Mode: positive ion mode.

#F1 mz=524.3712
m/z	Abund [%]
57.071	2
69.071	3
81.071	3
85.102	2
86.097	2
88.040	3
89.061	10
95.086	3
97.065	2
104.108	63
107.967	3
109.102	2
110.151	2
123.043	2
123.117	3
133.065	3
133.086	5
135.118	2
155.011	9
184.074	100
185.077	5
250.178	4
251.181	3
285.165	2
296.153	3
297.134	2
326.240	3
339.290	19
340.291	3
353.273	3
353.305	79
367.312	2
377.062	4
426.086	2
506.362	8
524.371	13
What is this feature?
[M+H]+ of LPC 18:0, C26H54NO7P (rule-based lipid annotation). Observed at 12.5 min.
Assigned peaks: 104.108 C5H14NO+; 155.011 C3H8O5P+; 184.074 C5H15NO4P+; 339.290 C21H39O3+; 353.305 C22H41O3+; 506.362 C26H53NO6P+ (loss of H2O); 524.371 C26H55NO7P+ (precursor)

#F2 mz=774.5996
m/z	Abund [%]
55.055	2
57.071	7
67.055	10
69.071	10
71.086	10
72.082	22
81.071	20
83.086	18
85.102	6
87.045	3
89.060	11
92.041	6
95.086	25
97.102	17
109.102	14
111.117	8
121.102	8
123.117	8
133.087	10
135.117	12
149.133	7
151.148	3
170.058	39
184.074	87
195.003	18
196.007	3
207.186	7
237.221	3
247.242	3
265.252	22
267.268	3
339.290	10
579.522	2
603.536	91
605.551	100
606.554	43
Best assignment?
phosphatidylcholine; PC 35:1; C43H84NO8P; [M+H]+. Observed at 16.3 min.
Assigned peaks: 57.071 C4H9+; 67.055 C5H7+; 69.071 C5H9+; 71.086 C5H11+; 72.082 C4H10N+; 81.071 C6H9+; 83.086 C6H11+; 85.102 C6H13+; 95.086 C7H11+; 97.102 C7H13+; 109.102 C8H13+; 111.117 C8H15+; 121.102 C9H13+; 123.117 C9H15+; 135.117 C10H15+; 149.133 C11H17+; 170.058 C4H13NO4P+; 184.074 C5H15NO4P+; 265.252 C18H33O+; 339.290 C21H39O3+; 603.536 C39H71O4+; 605.551 C39H73O4+

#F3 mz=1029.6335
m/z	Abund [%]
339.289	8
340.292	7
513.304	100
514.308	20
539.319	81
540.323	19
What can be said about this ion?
Not annotated. Observed at 16.4 min.

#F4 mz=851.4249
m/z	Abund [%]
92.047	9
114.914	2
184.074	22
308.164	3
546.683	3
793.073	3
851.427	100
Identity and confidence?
Unknown. Observed at 13.4 min.

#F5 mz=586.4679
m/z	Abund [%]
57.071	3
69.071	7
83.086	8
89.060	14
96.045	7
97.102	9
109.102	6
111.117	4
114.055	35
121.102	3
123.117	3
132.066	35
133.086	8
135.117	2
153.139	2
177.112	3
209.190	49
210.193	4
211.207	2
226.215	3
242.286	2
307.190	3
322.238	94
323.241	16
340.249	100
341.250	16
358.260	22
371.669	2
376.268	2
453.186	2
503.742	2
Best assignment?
Ion C33H64NO7+, likely [M+H]+ of C33H63NO7; structure open. Observed at 13.8 min.
Assigned peaks: 69.071 C5H9+; 83.086 C6H11+; 96.045 C5H6NO+; 97.102 C7H13+; 109.102 C8H13+; 114.055 C5H8NO2+; 132.066 C5H10NO3+; 209.190 C14H25O+; 322.238 C19H32NO3+; 340.249 C19H34NO4+; 358.260 C19H36NO5+

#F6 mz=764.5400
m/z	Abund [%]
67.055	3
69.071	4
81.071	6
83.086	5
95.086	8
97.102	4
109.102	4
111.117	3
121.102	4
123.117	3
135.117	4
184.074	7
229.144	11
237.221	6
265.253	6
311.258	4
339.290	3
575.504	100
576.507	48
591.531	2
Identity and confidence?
Fragments are those of a phosphatidylglycerol (or its isomer BMP). Mass fits PG 34:2, C40H75O10P, as [M+NH4]+. Sum composition; the individual chains are not resolved. Observed at 13.7 min.
Assigned peaks: 81.071 C6H9+; 83.086 C6H11+; 95.086 C7H11+; 109.102 C8H13+; 121.102 C9H13+; 135.117 C10H15+; 229.144 C12H21O4+; 237.221 C16H29O+; 265.253 C18H33O+; 311.258 C19H35O3+; 575.504 C37H67O4+

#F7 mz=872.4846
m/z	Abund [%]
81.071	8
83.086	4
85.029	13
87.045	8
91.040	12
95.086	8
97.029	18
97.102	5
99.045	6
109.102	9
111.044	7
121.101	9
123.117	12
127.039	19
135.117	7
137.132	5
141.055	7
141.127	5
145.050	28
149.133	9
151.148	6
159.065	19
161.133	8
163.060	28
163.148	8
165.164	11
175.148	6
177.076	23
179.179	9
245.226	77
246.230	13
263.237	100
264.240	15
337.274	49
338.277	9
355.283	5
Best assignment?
Ion C40H74NO19+, likely [M+NH4]+ of C40H70O19; structure open. Observed at 13.7 min.
Assigned peaks: 81.071 C6H9+; 83.086 C6H11+; 85.029 C4H5O2+; 87.045 C4H7O2+; 91.040 C3H7O3+; 95.086 C7H11+; 97.029 C5H5O2+; 97.102 C7H13+; 99.045 C5H7O2+; 109.102 C8H13+; 111.044 C6H7O2+; 121.101 C9H13+; 123.117 C9H15+; 127.039 C6H7O3+; 135.117 C10H15+; 137.132 C10H17+; 141.055 C7H9O3+; 141.127 C9H17O+; 145.050 C6H9O4+; 149.133 C11H17+; 151.148 C11H19+; 159.065 C7H11O4+; 161.133 C12H17+; 163.060 C6H11O5+; 163.148 C12H19+; 165.164 C12H21+; 175.148 C13H19+; 177.076 C7H13O5+; 179.179 C13H23+; 245.226 C18H29+; 263.237 C18H31O+; 337.274 C21H37O3+

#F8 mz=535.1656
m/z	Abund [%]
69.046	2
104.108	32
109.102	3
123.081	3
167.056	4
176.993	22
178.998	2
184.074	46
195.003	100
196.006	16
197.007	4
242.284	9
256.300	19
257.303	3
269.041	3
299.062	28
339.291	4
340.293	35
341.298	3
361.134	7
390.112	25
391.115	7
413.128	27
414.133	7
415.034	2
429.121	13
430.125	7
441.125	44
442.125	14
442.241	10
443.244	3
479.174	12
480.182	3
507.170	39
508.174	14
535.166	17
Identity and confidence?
Not annotated. Observed at 13.5 min.

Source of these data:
Organism: Nostoc punctiforme
MS platform: Q Exactive
Study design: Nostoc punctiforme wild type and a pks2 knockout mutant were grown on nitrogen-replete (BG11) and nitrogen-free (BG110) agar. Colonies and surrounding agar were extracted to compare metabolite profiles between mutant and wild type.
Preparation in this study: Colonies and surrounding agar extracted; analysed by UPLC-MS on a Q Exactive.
Strain: ATCC 29133 (PCC 73102)
Extract: colony and surrounding agar
Genotype: pks2 knockout
Study: Nostoc punctiforme ATCC 29133
